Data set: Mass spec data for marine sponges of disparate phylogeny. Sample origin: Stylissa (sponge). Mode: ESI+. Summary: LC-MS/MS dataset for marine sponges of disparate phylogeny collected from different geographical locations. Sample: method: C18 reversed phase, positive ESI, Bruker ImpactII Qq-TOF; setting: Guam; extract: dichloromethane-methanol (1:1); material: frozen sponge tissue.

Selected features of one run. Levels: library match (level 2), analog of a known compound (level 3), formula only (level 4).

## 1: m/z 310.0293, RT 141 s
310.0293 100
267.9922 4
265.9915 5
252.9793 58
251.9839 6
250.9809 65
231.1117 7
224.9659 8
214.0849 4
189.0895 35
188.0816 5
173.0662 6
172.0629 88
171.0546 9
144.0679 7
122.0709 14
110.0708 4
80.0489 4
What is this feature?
Ion C11H13BrN5O+, likely [M+H]+ of C11H12BrN5O; structure open. Class: Carboxylic acids and derivatives. (p = 0.98).
Fragment ions: 80.0489 = C5H6N+; 122.0709 = C6H8N3+ loss of C5H5BrN2O; 171.0546 = C10H7N2O+ loss of CH6BrN3; 172.0629 = C10H8N2O+•; 188.0816 = C10H10N3O+ loss of CH3BrN2; 189.0895 = C10H11N3O+•; 224.9659 = C8H6BrN2O+ loss of C3H7N3; 250.9809 = C10H8BrN2O+ loss of CH5N3; 265.9915 = C10H9BrN3O+ loss of CH4N2; 310.0293 = C11H13BrN5O+ precursor
Possible structures for C11H12BrN5O [M+H]+ (probability): Monobromoisophakellin, NC1=NC23CCCN2C(=O)c2[nH]cc(Br)c2C3N1 (17%); monobromophakellin, NC1=NC23CCCN2C(=O)c2cc(Br)cn2C3N1 (9%); NC1=NC2n3c(Br)ccc3C(=O)N3CCCC23N1 (7%); NC1=NC2c3cc(Br)[nH]c3C(=O)N3CCCC23N1 (in silico) (3%); other (64%)

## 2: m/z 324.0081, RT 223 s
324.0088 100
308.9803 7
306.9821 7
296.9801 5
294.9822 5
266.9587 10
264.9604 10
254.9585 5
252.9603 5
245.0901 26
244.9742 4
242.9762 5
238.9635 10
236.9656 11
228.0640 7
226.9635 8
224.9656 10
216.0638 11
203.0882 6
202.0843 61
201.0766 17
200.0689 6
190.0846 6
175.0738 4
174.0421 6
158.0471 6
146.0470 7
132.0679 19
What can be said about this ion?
Ion C11H11BrN5O2+, likely [M+H]+ of C11H10BrN5O2; structure open. (p = 0.99).
Fragment ions: 132.0679 = C8H8N2+•; 146.0470 = C8H6N2O+•; 174.0421 = C9H6N2O2+•; 201.0766 = C10H9N4O+ loss of CH2BrNO; 202.0843 = C10H10N4O+•; 216.0638 = C10H8N4O2+•; 224.9656 = C8H6BrN2O+ loss of C3H5N3O; 228.0640 = C11H8N4O2+•; 236.9656 = C9H6BrN2O+ loss of C2H5N3O; 242.9762 = C8H8BrN2O2+ loss of C3H3N3; 245.0901 = C11H11N5O2+•; 252.9603 = C9H6BrN2O2+ loss of C2H5N3; 264.9604 = C10H6BrN2O2+ loss of CH5N3; 294.9822 = C10H8BrN4O2+ loss of CH3N; 306.9821 = C11H8BrN4O2+ loss of NH3; 324.0088 = C11H11BrN5O2+ precursor
Possible structures for C11H10BrN5O2 [M+H]+ (probability): Nc1nc(O)c(C2=CCNC(=O)c3[nH]c(Br)cc32)[nH]1 (7%); Nc1nc(O)c(C2=CCNC(=O)c3[nH]cc(Br)c32)[nH]1 (7%); other (86%)

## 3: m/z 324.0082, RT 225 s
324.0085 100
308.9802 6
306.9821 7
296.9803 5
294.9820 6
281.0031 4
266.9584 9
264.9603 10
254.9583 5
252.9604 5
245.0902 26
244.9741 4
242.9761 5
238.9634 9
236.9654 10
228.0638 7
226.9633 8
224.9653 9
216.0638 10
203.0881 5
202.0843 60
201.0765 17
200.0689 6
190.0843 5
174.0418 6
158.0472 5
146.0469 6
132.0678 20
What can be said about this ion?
Ion C11H11BrN5O2+, likely [M+H]+ of C11H10BrN5O2; structure open. (p = 0.99).
Fragment ions: 132.0678 = C8H8N2+•; 146.0469 = C8H6N2O+•; 200.0689 = C10H8N4O+•; 201.0765 = C10H9N4O+ loss of CH2BrNO; 202.0843 = C10H10N4O+•; 216.0638 = C10H8N4O2+•; 224.9653 = C8H6BrN2O+ loss of C3H5N3O; 228.0638 = C11H8N4O2+•; 236.9654 = C9H6BrN2O+ loss of C2H5N3O; 242.9761 = C8H8BrN2O2+ loss of C3H3N3; 245.0902 = C11H11N5O2+•; 252.9604 = C9H6BrN2O2+ loss of C2H5N3; 264.9603 = C10H6BrN2O2+ loss of CH5N3; 281.0031 = C10H10BrN4O+ loss of HNCO; 294.9820 = C10H8BrN4O2+ loss of CH3N; 306.9821 = C11H8BrN4O2+ loss of NH3; 324.0085 = C11H11BrN5O2+ precursor
Possible structures for C11H10BrN5O2 [M+H]+ (probability): Nc1nc(O)c(C2=CCNC(=O)c3[nH]c(Br)cc32)[nH]1 (7%); Nc1nc(O)c(C2=CCNC(=O)c3[nH]cc(Br)c32)[nH]1 (7%); other (86%)

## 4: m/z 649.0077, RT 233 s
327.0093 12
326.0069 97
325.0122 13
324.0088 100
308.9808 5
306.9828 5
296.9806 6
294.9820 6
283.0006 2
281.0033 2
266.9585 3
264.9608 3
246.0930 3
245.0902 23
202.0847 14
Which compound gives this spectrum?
Unassigned.

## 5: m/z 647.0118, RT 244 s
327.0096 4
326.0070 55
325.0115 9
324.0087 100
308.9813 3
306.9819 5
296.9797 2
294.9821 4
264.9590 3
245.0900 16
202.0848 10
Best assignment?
Ion formula C22H21Br2N10O4+; adduct and structure open. (p = 0.98).
Fragment ions: 294.9821 = C10H8BrN4O2+; 306.9819 = C11H8BrN4O2+; 324.0087 = C11H11BrN5O2+

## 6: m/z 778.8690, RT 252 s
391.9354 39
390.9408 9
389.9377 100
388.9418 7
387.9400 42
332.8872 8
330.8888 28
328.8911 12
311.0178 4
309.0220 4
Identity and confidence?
No confident match or formula.

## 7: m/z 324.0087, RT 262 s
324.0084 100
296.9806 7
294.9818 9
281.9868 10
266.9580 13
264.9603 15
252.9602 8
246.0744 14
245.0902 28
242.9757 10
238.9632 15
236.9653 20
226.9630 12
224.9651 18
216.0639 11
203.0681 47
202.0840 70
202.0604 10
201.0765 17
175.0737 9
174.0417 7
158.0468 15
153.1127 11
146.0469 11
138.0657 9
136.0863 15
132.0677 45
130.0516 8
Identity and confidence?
Ion C11H11BrN5O2+, likely [M+H]+ of C11H10BrN5O2; structure open. (p = 0.95).
Fragment ions: 130.0516 = C8H6N2+•; 132.0677 = C8H8N2+•; 136.0863 = C7H10N3+ loss of C4HBrN2O2; 138.0657 = C6H8N3O+ loss of C5H3BrN2O; 146.0469 = C8H6N2O+•; 175.0737 = C9H9N3O+•; 201.0765 = C10H9N4O+ loss of CH2BrNO; 202.0604 = C10H8N3O2+ loss of CH3BrN2; 202.0840 = C10H10N4O+•; 203.0681 = C10H9N3O2+•; 216.0639 = C10H8N4O2+•; 224.9651 = C8H6BrN2O+ loss of C3H5N3O; 236.9653 = C9H6BrN2O+ loss of C2H5N3O; 242.9757 = C8H8BrN2O2+ loss of C3H3N3; 245.0902 = C11H11N5O2+•; 252.9602 = C9H6BrN2O2+ loss of C2H5N3; 264.9603 = C10H6BrN2O2+ loss of CH5N3; 281.9868 = C10H9BrN3O2+ loss of CH2N2; 294.9818 = C10H8BrN4O2+ loss of CH3N; 324.0084 = C11H11BrN5O2+ precursor
Possible structures for C11H10BrN5O2 [M+H]+ (probability): Nc1nc(O)c(C2=CCNC(=O)c3[nH]c(Br)cc32)[nH]1 (7%); Nc1nc(O)c(C2=CCNC(=O)c3[nH]cc(Br)c32)[nH]1 (7%); other (86%)

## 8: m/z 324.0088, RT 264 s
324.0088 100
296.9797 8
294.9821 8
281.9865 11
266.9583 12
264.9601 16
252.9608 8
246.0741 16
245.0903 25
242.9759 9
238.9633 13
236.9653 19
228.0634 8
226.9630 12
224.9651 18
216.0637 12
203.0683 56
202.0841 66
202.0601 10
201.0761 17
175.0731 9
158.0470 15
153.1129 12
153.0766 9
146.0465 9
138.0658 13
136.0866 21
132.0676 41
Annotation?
Ion C11H11BrN5O2+, likely [M+H]+ of C11H10BrN5O2; structure open. (p = 0.94).
Fragment ions: 132.0676 = C8H8N2+•; 136.0866 = C7H10N3+ loss of C4HBrN2O2; 138.0658 = C6H8N3O+ loss of C5H3BrN2O; 146.0465 = C6H4N5+ loss of C5H7BrO2; 153.0766 = C6H9N4O+ loss of C5H2BrNO; 158.0470 = C9H6N2O+•; 175.0731 = C9H9N3O+•; 201.0761 = C10H9N4O+ loss of CH2BrNO; 202.0601 = C10H8N3O2+ loss of CH3BrN2; 202.0841 = C10H10N4O+•; 203.0683 = C10H9N3O2+•; 216.0637 = C10H8N4O2+•; 224.9651 = C8H6BrN2O+ loss of C3H5N3O; 228.0634 = C11H8N4O2+•; 236.9653 = C9H6BrN2O+ loss of C2H5N3O; 242.9759 = C8H8BrN2O2+ loss of C3H3N3; 245.0903 = C11H11N5O2+•; 252.9608 = C9H6BrN2O2+ loss of C2H5N3; 264.9601 = C10H6BrN2O2+ loss of CH5N3; 281.9865 = C10H9BrN3O2+ loss of CH2N2; 294.9821 = C10H8BrN4O2+ loss of CH3N; 324.0088 = C11H11BrN5O2+ precursor
Possible structures for C11H10BrN5O2 [M+H]+ (probability): Nc1nc(O)c(C2=CCNC(=O)c3[nH]c(Br)cc32)[nH]1 (7%); Nc1nc(O)c(C2=CCNC(=O)c3[nH]cc(Br)c32)[nH]1 (7%); other (86%)

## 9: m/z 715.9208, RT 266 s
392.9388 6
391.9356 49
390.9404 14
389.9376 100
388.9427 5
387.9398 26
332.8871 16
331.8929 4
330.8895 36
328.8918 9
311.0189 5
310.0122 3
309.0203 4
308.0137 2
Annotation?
Unassigned.

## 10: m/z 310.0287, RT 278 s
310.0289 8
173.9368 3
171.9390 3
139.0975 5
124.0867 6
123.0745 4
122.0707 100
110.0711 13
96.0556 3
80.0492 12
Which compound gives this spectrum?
Putatively N-[3-(2-amino-1H-imidazol-5-yl)prop-2-enyl]-4-bromo-1H-pyrrole-2-carboxamide (C11H12BrN5O, [M+H]+): Nc1nc(C=CCNC(=O)c2cc(Br)c[nH]2)c[nH]1.
Fragment ions: 80.0492 = C5H6N+; 96.0556 = C4H6N3+; 110.0711 = C5H8N3+ loss of C6H5BrN2O; 122.0707 = C6H8N3+ loss of C5H5BrN2O; 139.0975 = C6H11N4+ loss of C5H2BrNO; 171.9390 = C5H3BrNO+ loss of C6H10N4; 310.0289 = C11H13BrN5O+ precursor

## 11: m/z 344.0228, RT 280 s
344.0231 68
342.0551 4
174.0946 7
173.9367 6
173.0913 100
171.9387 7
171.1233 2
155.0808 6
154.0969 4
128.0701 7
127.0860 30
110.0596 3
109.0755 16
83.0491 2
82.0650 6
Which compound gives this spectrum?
Ion C12H15BrN3O4+, likely [M+H]+ of C12H14BrN3O4; structure open. (p = 0.94).
Fragment ions: 82.0650 = C5H8N+; 109.0755 = C6H9N2+; 127.0860 = C6H11N2O+; 128.0701 = C6H10NO2+; 155.0808 = C7H11N2O2+ loss of C5H4BrNO2; 171.9387 = C5H3BrNO+ loss of C7H12N2O3; 173.0913 = C7H13N2O3+ loss of C5H2BrNO; 344.0231 = C12H15BrN3O4+ precursor
Possible structures for C12H14BrN3O4 [M+H]+ (probability): manzacidin A, CC1(COC(=O)c2cc(Br)c[nH]2)CC(C(=O)O)N=CN1 (62%); CC1(COC(=O)c2ccc(Br)[nH]2)CC(C(=O)O)N=CN1 (4%); other (34%)

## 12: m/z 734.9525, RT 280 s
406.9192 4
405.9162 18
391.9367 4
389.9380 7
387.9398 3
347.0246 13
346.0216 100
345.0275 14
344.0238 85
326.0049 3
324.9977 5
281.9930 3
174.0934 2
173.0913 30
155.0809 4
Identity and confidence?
Not annotated.

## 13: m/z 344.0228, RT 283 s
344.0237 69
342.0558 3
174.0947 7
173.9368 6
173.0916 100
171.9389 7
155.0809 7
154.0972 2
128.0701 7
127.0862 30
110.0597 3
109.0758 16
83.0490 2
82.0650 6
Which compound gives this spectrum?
Ion C12H15BrN3O4+, likely [M+H]+ of C12H14BrN3O4; structure open. (p = 0.94).
Fragment ions: 82.0650 = C5H8N+; 109.0758 = C6H9N2+; 127.0862 = C6H11N2O+; 128.0701 = C6H10NO2+; 155.0809 = C7H11N2O2+ loss of C5H4BrNO2; 171.9389 = C5H3BrNO+ loss of C7H12N2O3; 173.0916 = C7H13N2O3+ loss of C5H2BrNO; 344.0237 = C12H15BrN3O4+ precursor
Possible structures for C12H14BrN3O4 [M+H]+ (probability): manzacidin A, CC1(COC(=O)c2cc(Br)c[nH]2)CC(C(=O)O)N=CN1 (62%); CC1(COC(=O)c2ccc(Br)[nH]2)CC(C(=O)O)N=CN1 (4%); other (34%)

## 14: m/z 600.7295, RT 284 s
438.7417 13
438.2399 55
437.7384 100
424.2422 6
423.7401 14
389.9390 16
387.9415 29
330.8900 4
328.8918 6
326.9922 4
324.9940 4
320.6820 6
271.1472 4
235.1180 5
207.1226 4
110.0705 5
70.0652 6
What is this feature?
Unassigned.

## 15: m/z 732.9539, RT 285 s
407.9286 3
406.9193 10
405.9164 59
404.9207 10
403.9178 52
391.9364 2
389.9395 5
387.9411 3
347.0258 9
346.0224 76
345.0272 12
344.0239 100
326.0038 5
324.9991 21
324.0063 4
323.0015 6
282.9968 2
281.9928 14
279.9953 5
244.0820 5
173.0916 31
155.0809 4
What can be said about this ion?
No annotation.

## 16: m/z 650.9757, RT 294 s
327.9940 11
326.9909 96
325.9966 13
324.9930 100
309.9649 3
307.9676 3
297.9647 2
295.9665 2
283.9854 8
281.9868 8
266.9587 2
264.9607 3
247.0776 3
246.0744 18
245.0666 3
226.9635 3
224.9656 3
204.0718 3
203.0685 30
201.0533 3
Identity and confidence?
Unassigned.

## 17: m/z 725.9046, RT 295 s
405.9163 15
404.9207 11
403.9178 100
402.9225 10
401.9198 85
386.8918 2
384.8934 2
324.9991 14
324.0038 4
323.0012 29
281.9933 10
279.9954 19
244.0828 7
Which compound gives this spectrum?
Unknown.

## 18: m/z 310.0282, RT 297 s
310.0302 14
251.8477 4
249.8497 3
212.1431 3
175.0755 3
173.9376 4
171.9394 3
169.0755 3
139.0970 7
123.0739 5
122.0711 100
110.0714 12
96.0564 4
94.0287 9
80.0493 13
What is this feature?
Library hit: N-[3-(2-amino-1H-imidazol-5-yl)prop-2-enyl]-4-bromo-1H-pyrrole-2-carboxamide; C11H12BrN5O; [M+H]+; Nc1nc(C=CCNC(=O)c2cc(Br)c[nH]2)c[nH]1.
Fragment ions: 80.0493 = C5H6N+; 96.0564 = C4H6N3+; 110.0714 = C5H8N3+ loss of C6H5BrN2O; 122.0711 = C6H8N3+ loss of C5H5BrN2O; 139.0970 = C6H11N4+ loss of C5H2BrNO; 171.9394 = C5H3BrNO+ loss of C6H10N4; 310.0302 = C11H13BrN5O+ precursor

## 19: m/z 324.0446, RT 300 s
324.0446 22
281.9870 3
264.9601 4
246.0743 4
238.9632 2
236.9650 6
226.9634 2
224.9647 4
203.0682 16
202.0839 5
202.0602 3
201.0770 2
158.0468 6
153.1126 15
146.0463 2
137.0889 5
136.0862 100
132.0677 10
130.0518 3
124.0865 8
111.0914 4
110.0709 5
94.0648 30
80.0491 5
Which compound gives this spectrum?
Ion formula C12H15BrN5O+; adduct and structure open. (p = 1.00).
Fragment ions: 80.0491 = C5H6N+; 94.0648 = C6H8N+; 110.0709 = C5H8N3+; 124.0865 = C6H10N3+ loss of C6H5BrN2O; 136.0862 = C7H10N3+ loss of C5H5BrN2O; 153.1126 = C7H13N4+ loss of C5H2BrNO; 224.9647 = C8H6BrN2O+ loss of C4H9N3; 236.9650 = C9H6BrN2O+ loss of C3H9N3; 324.0446 = C12H15BrN5O+ precursor
Possible structures (probability): C[n+]1c(C=CCNC(=O)c2cc(Br)c[nH]2)c[nH]c1N as [M]+ (30%); Nc1nc(C=CCCNC(=O)c2cc(Br)c[nH]2)c[nH]1 as [M+H]+ (in silico) (3%); other (67%)

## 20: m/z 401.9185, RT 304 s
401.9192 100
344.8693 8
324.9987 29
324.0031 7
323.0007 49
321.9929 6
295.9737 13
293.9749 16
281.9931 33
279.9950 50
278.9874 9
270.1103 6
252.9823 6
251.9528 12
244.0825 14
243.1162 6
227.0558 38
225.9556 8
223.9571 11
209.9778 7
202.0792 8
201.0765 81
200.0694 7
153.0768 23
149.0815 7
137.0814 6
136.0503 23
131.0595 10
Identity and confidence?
Ion C11H10Br2N5O2+, likely [M+H]+ of C11H9Br2N5O2; structure open. (p = 0.96).
Fragment ions: 131.0595 = C8H7N2+; 136.0503 = C6H6N3O+; 137.0814 = C6H9N4+; 149.0815 = C7H9N4+; 153.0768 = C6H9N4O+; 201.0765 = C10H9N4O+; 223.9571 = C6H3BrN5+ loss of C5H7BrO2; 251.9528 = C9H5BrN2O2+•; 278.9874 = C10H8BrN4O+ loss of CH2BrNO; 279.9950 = C10H9BrN4O+•; 293.9749 = C10H7BrN4O2+•; 321.9929 = C11H9BrN5O2+ loss of HBr; 323.0007 = C11H10BrN5O2+•; 401.9192 = C11H10Br2N5O2+ precursor
Possible structures for C11H9Br2N5O2 [M+H]+ (probability): 3-bromohymenialdisine, N=C1N=C(C2CCNC(=O)c3[nH]c(Br)c(Br)c32)C(=O)N1 (40%); other (60%)

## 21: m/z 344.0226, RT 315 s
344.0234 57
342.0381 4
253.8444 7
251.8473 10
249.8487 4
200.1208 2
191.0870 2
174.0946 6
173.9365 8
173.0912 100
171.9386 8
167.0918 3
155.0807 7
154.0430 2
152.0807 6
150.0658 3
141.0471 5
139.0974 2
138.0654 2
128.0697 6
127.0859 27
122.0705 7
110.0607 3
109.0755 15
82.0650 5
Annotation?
Ion C12H15BrN3O4+, likely [M+H]+ of C12H14BrN3O4; structure open. (p = 0.92).
Fragment ions: 82.0650 = C5H8N+; 109.0755 = C6H9N2+; 122.0705 = C6H8N3+; 127.0859 = C6H11N2O+; 128.0697 = C6H10NO2+; 152.0807 = C7H10N3O+ loss of C5H5BrO3; 155.0807 = C7H11N2O2+ loss of C5H4BrNO2; 171.9386 = C5H3BrNO+ loss of C7H12N2O3; 173.0912 = C7H13N2O3+ loss of C5H2BrNO; 344.0234 = C12H15BrN3O4+ precursor
Possible structures for C12H14BrN3O4 [M+H]+ (probability): manzacidin A, CC1(COC(=O)c2cc(Br)c[nH]2)CC(C(=O)O)N=CN1 (61%); CC1(COC(=O)c2ccc(Br)[nH]2)CC(C(=O)O)N=CN1 (4%); other (35%)

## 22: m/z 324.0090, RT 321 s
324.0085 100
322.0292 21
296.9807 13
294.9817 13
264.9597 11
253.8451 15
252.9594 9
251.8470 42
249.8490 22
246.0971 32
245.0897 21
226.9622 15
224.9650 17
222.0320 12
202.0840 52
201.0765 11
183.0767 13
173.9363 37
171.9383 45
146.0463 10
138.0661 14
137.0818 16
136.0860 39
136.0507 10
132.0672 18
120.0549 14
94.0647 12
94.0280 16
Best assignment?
Ion C11H11BrN5O2+, likely [M+H]+ of C11H10BrN5O2; structure open. (p = 0.91).
Fragment ions: 94.0280 = C5H4NO+; 94.0647 = C6H8N+; 120.0549 = C6H6N3+; 132.0672 = C8H8N2+•; 136.0507 = C6H6N3O+ loss of C5H5BrN2O; 136.0860 = C7H10N3+ loss of C4HBrN2O2; 137.0818 = C6H9N4+ loss of C5H2BrNO2; 138.0661 = C6H8N3O+ loss of C5H3BrN2O; 146.0463 = C6H4N5+ loss of C5H7BrO2; 171.9383 = C5H3BrNO+ loss of C6H8N4O; 201.0765 = C10H9N4O+ loss of CH2BrNO; 202.0840 = C10H10N4O+•; 224.9650 = C8H6BrN2O+ loss of C3H5N3O; 245.0897 = C11H11N5O2+•; 252.9594 = C9H6BrN2O2+ loss of C2H5N3; 264.9597 = C10H6BrN2O2+ loss of CH5N3; 294.9817 = C10H8BrN4O2+ loss of CH3N; 324.0085 = C11H11BrN5O2+ precursor
Possible structures for C11H10BrN5O2 [M+H]+ (probability): 10Z-Hymenialdisine, NC1=NC(=O)C(=C2CCNC(=O)c3[nH]c(Br)cc32)N1 (33%); N=C1NC(=O)C(=C2CCNC(=O)c3[nH]cc(Br)c32)N1 (12%); other (55%)
